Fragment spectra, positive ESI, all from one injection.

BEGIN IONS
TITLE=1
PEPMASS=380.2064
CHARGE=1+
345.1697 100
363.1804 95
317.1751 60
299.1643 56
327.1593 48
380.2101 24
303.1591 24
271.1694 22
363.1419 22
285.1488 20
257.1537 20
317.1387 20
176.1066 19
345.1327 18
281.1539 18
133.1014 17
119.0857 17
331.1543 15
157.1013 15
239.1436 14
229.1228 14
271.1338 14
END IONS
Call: Peaks explained: 363.1804 C20H27O6+, 345.1697 C20H25O5+, 317.1751 C19H25O4+. Ion C20H30NO6+, likely [M+NH4]+ of C20H26O6; structure open. Estimated probability 0.98. Retention 7.3 min.

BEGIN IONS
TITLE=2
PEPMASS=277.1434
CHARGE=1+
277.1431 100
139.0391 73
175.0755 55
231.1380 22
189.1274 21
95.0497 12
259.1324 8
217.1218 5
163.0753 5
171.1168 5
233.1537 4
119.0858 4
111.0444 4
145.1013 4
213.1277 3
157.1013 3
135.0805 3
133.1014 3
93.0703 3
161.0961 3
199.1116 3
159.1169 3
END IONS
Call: The ion is C16H21O4+. Estimated probability 1.00. Retention 7.4 min.

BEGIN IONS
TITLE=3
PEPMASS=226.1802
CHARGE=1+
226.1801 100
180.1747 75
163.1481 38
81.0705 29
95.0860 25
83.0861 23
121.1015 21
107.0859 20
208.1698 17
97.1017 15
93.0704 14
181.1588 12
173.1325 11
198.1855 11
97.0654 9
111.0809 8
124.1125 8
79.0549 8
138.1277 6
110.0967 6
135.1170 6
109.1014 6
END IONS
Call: Assigned ions: 180.1747 C12H22N+, 163.1481 C12H19+, 95.0860 C7H11+, 81.0705 C6H9+. The ion is C13H24NO2+. Estimated probability 1.00. Retention 7.4 min.
Possible structures (probability): 13-amino-13-oxotridecanoic acid, NC(=O)CCCCCCCCCCCC(=O)O as [M+H-H2O]+ (in silico) 0.09; azacyclotetradecane-2,14-dione, O=C1CCCCCCCCCCCC(=O)N1 as [M+H]+ 0.03; 12-(methylamino)-12-oxododecanoic acid, CNC(=O)CCCCCCCCCCC(=O)O as [M+H-H2O]+ 0.03; not listed 0.85

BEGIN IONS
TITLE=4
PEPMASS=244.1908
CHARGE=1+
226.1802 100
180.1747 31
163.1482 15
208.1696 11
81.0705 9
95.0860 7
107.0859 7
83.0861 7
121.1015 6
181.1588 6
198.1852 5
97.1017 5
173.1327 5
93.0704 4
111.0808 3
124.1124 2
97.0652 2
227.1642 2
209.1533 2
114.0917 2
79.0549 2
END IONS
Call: Fragments: 226.1802 C13H24NO2+, 208.1696 C13H22NO+, 180.1747 C12H22N+, 163.1482 C12H19+, 95.0860 C7H11+, 81.0705 C6H9+. Ion C13H26NO3+, likely [M+H]+ of C13H25NO3; structure open. Estimated probability 0.99. Retention 7.4 min.
Possible structures for C13H25NO3 [M+H]+ (probability): 13-amino-13-oxotridecanoic acid, NC(=O)CCCCCCCCCCCC(=O)O (in silico) 0.21; not listed 0.79

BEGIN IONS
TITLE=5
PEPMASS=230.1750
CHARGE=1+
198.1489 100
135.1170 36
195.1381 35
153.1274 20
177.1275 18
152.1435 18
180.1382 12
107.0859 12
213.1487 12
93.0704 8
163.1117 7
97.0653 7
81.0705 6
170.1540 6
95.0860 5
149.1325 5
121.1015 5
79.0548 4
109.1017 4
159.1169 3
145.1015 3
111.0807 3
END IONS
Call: Ion C12H24NO3+, likely [M+H]+ of C12H23NO3; structure open. Class: Fatty Acyls. Estimated probability 0.97. Retention 7.4 min.

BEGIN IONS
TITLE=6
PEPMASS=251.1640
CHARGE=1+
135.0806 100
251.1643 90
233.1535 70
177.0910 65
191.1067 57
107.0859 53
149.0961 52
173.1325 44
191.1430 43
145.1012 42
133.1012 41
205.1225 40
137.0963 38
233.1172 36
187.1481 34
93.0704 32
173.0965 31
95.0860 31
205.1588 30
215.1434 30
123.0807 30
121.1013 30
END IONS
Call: Fragments: 233.1535 C15H21O2+, 191.1067 C12H15O2+, 177.0910 C11H13O2+, 135.0806 C9H11O+. Ion C15H23O3+, likely [M+H]+ of C15H22O3; structure open. Estimated probability 0.91. Retention 7.5 min.

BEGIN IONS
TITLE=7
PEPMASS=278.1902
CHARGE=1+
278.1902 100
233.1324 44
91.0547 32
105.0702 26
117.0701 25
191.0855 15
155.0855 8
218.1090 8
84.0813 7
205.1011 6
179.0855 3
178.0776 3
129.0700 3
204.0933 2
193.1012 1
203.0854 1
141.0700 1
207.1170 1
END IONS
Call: Peaks explained: 233.1324 C18H17+, 117.0701 C9H9+, 105.0702 C8H9+, 91.0547 C7H7+. The ion is C20H24N+. Estimated probability 1.00. Retention 7.5 min.

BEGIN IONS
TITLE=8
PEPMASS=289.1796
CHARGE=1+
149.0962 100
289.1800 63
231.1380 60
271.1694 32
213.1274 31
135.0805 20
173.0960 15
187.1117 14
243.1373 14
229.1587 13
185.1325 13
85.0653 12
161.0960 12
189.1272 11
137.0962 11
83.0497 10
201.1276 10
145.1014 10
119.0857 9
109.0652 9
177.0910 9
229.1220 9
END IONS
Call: Main product ions: 271.1694 C18H23O2+, 231.1380 C15H19O2+, 213.1274 C15H17O+, 149.0962 C10H13O+. The ion is C18H25O3+. Estimated probability 1.00. Retention 7.5 min.

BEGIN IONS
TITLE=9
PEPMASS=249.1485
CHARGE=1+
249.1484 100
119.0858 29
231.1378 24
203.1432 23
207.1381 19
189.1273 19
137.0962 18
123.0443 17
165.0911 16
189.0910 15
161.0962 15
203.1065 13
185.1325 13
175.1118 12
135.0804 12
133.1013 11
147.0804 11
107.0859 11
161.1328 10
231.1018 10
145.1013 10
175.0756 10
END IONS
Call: Main product ions: 231.1378 C15H19O2+, 203.1432 C14H19O+, 119.0858 C9H11+. Ion C15H21O3+, likely [M+H]+ of C15H20O3; structure open. Estimated probability 0.80. Retention 7.5 min.

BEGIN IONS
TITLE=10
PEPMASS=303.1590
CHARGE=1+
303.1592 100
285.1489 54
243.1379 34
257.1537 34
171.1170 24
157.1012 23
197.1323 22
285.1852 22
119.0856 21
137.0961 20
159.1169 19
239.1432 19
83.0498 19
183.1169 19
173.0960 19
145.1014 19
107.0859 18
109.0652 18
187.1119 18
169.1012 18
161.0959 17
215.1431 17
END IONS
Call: Assigned ions: 285.1489 C18H21O3+, 243.1379 C16H19O2+. The ion is C18H23O4+. Estimated probability 1.00. Retention 7.5 min.

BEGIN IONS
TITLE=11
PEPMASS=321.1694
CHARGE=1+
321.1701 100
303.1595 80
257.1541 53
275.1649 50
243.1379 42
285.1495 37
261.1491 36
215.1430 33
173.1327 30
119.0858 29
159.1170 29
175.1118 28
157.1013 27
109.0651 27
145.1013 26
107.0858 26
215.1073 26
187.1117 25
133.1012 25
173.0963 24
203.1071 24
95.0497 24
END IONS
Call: Fragment formulas: 303.1595 C18H23O4+, 275.1649 C17H23O3+, 257.1541 C17H21O2+, 243.1379 C16H19O2+. Ion C18H25O5+, likely [M+H]+ of C18H24O5; structure open. Estimated probability 0.89. Retention 7.5 min.

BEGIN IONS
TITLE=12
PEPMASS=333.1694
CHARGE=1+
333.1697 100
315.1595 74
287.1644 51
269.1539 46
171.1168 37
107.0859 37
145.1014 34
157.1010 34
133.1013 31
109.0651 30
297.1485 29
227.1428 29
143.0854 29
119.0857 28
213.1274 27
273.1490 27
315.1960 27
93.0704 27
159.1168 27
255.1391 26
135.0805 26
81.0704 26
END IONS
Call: Peaks explained: 315.1595 C19H23O4+, 287.1644 C18H23O3+, 269.1539 C18H21O2+, 171.1168 C13H15+. The ion is C19H25O5+. Estimated probability 1.00. Retention 7.5 min.

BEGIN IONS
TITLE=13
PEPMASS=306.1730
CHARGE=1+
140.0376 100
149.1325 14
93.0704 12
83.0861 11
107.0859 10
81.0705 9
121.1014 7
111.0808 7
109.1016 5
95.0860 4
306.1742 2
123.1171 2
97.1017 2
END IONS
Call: Fragments: 149.1325 C11H17+, 140.0376 C3H10NO3S+, 93.0704 C7H9+, 83.0861 C6H11+. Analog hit: FA 11:1 amide of taurine | [M+H]+ | delta +14.0157 | +CH2. Formula C14H27NO4S, [M+H]+. Most simply one more CH2 (methylated form or homolog), position undetermined. The link is tentative. Retention 7.6 min.

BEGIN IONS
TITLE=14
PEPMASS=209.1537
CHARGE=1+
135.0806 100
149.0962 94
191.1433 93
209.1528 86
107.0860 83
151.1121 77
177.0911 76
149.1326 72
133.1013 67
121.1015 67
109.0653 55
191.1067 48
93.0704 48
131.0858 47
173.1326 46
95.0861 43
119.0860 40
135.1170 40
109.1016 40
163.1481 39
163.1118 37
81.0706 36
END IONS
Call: Fragments: 191.1433 C13H19O+, 151.1121 C10H15O+, 149.1326 C11H17+, 149.0962 C10H13O+, 135.0806 C9H11O+, 107.0860 C8H11+. The ion is C13H21O2+. Estimated probability 1.00. Retention 7.6 min.

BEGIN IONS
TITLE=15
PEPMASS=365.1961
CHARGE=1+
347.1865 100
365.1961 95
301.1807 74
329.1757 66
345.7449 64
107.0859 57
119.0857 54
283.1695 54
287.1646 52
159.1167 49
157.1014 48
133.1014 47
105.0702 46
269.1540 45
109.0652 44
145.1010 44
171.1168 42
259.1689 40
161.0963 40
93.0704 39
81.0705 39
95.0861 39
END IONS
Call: Assigned ions: 347.1865 C20H27O5+, 301.1807 C19H25O3+. Ion C20H29O6+, likely [M+H]+ of C20H28O6; structure open. Estimated probability 0.95. Retention 7.7 min.

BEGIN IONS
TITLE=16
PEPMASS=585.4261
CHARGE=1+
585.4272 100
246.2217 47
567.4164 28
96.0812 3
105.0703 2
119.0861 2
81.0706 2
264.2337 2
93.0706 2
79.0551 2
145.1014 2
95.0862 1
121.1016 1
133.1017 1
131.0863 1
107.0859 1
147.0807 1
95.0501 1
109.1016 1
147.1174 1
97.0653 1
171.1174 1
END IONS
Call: Main product ions: 567.4164 C35H55N2O4+, 246.2217 C17H28N+, 105.0703 C8H9+, 96.0812 C6H10N+. The ion is C35H57N2O5+. Estimated probability 0.99. Retention 7.7 min.

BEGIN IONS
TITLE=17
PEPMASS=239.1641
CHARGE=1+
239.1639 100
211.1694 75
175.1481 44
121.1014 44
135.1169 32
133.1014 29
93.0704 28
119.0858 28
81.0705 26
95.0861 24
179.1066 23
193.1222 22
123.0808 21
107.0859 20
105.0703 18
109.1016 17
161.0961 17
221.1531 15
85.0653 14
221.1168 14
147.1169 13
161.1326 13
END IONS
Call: Peaks explained: 211.1694 C13H23O2+, 175.1481 C13H19+, 135.1169 C10H15+. The ion is C14H23O3+. Estimated probability 0.99. Retention 7.7 min.

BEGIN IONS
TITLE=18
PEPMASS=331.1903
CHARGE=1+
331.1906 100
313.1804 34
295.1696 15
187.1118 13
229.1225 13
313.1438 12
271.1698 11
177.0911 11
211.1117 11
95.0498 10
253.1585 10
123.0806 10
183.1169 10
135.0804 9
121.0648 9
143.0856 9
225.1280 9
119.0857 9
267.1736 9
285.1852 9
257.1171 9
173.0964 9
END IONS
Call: Fragments: 313.1804 C20H25O3+, 295.1696 C20H23O2+, 271.1698 C18H23O2+, 229.1225 C15H17O2+, 187.1118 C13H15O+, 177.0911 C11H13O2+. The ion is C20H27O4+. Estimated probability 1.00. Retention 7.7 min.

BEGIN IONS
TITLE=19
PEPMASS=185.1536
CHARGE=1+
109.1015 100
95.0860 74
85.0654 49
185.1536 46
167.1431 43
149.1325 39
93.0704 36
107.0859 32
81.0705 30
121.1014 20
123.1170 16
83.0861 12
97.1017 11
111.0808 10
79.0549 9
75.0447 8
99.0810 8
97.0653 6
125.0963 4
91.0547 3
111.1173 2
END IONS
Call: Fragments: 109.1015 C8H13+, 95.0860 C7H11+, 85.0654 C5H9O+. Ion C11H21O2+, likely [M+H]+ of C11H20O2; structure open. Estimated probability 0.94. Retention 7.7 min.

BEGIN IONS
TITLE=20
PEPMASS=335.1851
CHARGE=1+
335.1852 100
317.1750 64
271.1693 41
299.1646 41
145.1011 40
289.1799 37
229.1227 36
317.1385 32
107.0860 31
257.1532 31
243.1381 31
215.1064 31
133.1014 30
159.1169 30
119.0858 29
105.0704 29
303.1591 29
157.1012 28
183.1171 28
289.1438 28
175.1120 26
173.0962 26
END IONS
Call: Fragments: 317.1750 C19H25O4+, 299.1646 C19H23O3+, 271.1693 C18H23O2+. The ion is C19H27O5+. Estimated probability 1.00. Retention 7.8 min.

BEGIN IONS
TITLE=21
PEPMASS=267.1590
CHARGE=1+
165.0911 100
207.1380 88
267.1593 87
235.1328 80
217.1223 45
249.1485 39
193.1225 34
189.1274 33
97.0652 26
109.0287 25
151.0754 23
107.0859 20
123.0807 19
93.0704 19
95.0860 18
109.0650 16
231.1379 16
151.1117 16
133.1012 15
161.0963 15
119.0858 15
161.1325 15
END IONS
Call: Fragments: 235.1328 C14H19O3+, 217.1223 C14H17O2+, 207.1380 C13H19O2+, 165.0911 C10H13O2+. The ion is C15H23O4+. Estimated probability 1.00. Retention 7.8 min.

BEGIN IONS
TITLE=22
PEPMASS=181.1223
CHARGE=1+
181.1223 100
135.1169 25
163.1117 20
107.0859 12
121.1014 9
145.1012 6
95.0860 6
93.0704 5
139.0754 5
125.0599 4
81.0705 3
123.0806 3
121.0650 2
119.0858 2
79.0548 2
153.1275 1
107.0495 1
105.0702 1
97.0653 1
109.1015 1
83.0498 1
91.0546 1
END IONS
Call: Neutral losses: H2O (water) to 163.1117, CH2O2 (formic acid (or H2O + CO)) to 135.1169, C3H6O2 (methyl acetate or propionic acid) to 107.0859. [M+H]+ of Dihydroactinidiolide (C11H16O2); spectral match. O=C1C=C2C(C)(C)CCCC2(C)O1. Retention 7.8 min.

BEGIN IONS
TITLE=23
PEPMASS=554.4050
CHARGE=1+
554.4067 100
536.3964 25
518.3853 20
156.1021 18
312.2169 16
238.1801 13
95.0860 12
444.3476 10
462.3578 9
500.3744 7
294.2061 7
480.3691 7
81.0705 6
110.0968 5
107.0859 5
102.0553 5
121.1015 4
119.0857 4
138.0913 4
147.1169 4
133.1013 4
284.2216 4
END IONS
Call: Fragment formulas: 536.3964 C31H54NO6+, 518.3853 C31H52NO5+, 238.1801 C14H24NO2+, 156.1021 C8H14NO2+. The ion is C31H56NO7+. Estimated probability 0.99. Retention 7.8 min.

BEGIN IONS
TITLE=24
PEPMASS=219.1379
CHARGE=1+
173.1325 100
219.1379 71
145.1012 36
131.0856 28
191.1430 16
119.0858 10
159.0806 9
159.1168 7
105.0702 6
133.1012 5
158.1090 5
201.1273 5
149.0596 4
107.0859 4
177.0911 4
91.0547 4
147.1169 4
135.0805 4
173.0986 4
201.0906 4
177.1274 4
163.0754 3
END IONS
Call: Peaks explained: 173.1325 C13H17+, 131.0856 C10H11+. The ion is C14H19O2+. Estimated probability 1.00. Retention 7.8 min.

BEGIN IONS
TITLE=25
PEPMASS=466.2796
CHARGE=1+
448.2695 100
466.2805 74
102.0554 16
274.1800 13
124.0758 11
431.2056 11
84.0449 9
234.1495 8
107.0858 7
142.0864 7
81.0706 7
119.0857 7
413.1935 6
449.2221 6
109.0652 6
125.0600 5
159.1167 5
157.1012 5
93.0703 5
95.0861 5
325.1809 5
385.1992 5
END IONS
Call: Assigned ions: 448.2695 C25H38NO6+, 124.0758 C7H10NO+, 102.0554 C4H8NO2+. The ion is C25H40NO7+. Estimated probability 1.00. Retention 7.8 min.

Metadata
Source given for the study: environmental samples
Acquired on: Q Exactive
Preparation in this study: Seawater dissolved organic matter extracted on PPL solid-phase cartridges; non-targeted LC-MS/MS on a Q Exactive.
Extract: PPL solid-phase extraction
Setting: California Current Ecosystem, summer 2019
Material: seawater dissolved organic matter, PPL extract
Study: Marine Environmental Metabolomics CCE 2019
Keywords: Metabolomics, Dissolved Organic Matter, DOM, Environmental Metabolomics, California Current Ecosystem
